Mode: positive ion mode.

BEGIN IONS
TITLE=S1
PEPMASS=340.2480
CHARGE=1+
60.081 122 C3H10N+
85.028 999 C4H5O2+
86.032 33
133.101 41 C10H13+
161.132 118 C12H17+
179.143 77 C12H19O+
281.174 114 C16H25O4+
340.248 843 C19H34NO4+ (precursor)
END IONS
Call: Lipid: CAR 12:2 (C19H33NO4, [M+H]+). Retention time: 269 s.

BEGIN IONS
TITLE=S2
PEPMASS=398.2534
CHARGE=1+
57.070 782 C4H9+
60.081 368 C3H10N+
67.055 254 C5H7+
85.028 665 C4H5O2+
85.065 999 C5H9O+
109.101 468 C8H13+
173.132 256 C13H17+
191.143 525 C13H19O+
219.138 285 C14H19O2+
398.252 924 C21H36NO6+ (precursor)
END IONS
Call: [M+H]+ of CAR 14:3;O2, C21H35NO6 (rule-based lipid annotation). Retention time: 270 s.

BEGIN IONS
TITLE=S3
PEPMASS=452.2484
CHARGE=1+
95.085 68 C7H11+
109.101 68 C8H13+
153.091 88 C9H13O2+
163.148 187 C12H19+
167.107 75 C10H15O2+
177.164 86 C13H21+
187.148 239 C14H19+
205.159 340 C14H21O+
223.169 999 C14H23O2+
259.190 355 C14H27O4+
END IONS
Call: Ion C20H38NO10+, likely [M+NH4]+ of C20H34O10; structure open. Class: Fatty Acyls. Confidence 0.99. Retention time: 271 s.

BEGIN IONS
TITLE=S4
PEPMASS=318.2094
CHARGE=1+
67.055 45 C5H7+
76.022 91 C2H6NS+
77.006 999 C2H5OS+
81.070 99 C6H9+
94.032 950 C2H8NOS+
95.085 113 C7H11+
109.101 78 C8H13+
137.060 80 C8H9O2+
165.164 72 C12H21+
318.210 56 C16H32NO3S+ (precursor)
END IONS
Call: Composition C16H32NO3S+; not identified further. Confidence 0.96. Retention time: 275 s.

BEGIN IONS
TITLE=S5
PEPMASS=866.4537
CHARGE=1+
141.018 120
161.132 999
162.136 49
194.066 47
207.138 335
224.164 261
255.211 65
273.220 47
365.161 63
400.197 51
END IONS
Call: No annotation. Retention time: 276 s.

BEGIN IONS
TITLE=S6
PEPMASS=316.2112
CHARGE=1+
85.028 900 C4H5O2+
148.075 327 C9H10NO+
163.148 351 C12H19+
187.148 269 C14H19+
195.138 278 C12H19O2+
205.159 322 C14H21O+
223.169 999 C14H23O2+
252.195 390 C15H26NO2+
259.190 559 C14H27O4+
298.201 381 C16H28NO4+
END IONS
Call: [M+H]+ of CAR 9:1;O, C16H29NO5 (rule-based lipid annotation). Retention time: 283 s.

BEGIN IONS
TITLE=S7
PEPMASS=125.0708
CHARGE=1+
80.050 130 C5H6N+
81.034 68 C5H5O+
82.065 85 C5H8N+
84.044 82 C4H6NO+
84.960 135
96.068 218
97.076 349 C5H9N2+
107.060 66 C6H7N2+
108.044 364 C6H6NO+
125.071 999 C6H9N2O+ (precursor)
END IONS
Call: Ion C6H9N2O+, likely [M+H]+ of C6H8N2O; structure open. Confidence 0.80. Retention time: 284 s.

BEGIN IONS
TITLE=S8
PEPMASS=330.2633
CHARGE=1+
60.081 90 C3H10N+
71.086 38
85.028 999 C4H5O2+
85.101 40
271.190 118 C15H27O4+
330.263 412 C18H36NO4+ (precursor)
END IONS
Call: CAR 11:0, C18H35NO4, [M+H]+; acylcarnitine by its class-specific fragments. Retention time: 287 s.

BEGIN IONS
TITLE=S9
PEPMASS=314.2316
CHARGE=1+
61.040 151
81.070 180 C6H9+
84.044 172 C4H6NO+
85.028 999 C4H5O2+
130.050 349 C5H8NO3+
148.060 338 C5H10NO4+
149.060 190 C9H9O2+
231.174 142 C16H23O+
255.159 146 C14H23O4+
314.231 288 C17H32NO4+ (precursor)
END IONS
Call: acylcarnitine; CAR 10:1; C17H31NO4; [M+H]+. Double-bond position and branching are not determined. Retention time: 290 s.

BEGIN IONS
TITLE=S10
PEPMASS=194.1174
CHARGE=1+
58.066 153 C3H8N+
91.054 72 C7H7+
105.033 108 C7H5O+
116.997 97
135.008 137
135.044 560 C8H7O2+
152.973 72
153.066 227
170.943 102
194.117 999 C11H16NO2+ (precursor)
END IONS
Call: Composition C11H16NO2+; not identified further. Confidence 0.96. Retention time: 290 s.

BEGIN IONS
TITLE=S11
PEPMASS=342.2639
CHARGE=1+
60.081 93 C3H10N+
81.070 38
85.028 999 C4H5O2+
97.101 36
163.148 47 C12H19+
181.158 52 C12H21O+
283.190 116 C16H27O4+
342.264 527 C19H36NO4+ (precursor)
END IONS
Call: Level 3: CAR 12:1 | C19H35NO4 | [M+H]+. Retention time: 291 s.

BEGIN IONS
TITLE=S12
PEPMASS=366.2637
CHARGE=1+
60.081 187 C3H10N+
85.028 999 C4H5O2+
103.039 112 C4H7O3+
145.101 350 C11H13+
157.049 76 C7H9O4+
161.132 266 C12H17+
162.136 104
163.148 130 C12H19+
187.148 230 C14H19+
366.264 781 C21H36NO4+ (precursor)
END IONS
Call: CAR 14:3, C21H35NO4, [M+H]+; acylcarnitine by its class-specific fragments. Double-bond position and branching are not determined. Retention time: 293 s.

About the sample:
Sample origin: Homo sapiens
Acquired on: Q Exactive
Method: C18 RP-UHPLC, positive mode, Q Exactive
Clinical group: no diabetes, overweight
Material: urine
Study: IIN - Seed Urine Data
Repository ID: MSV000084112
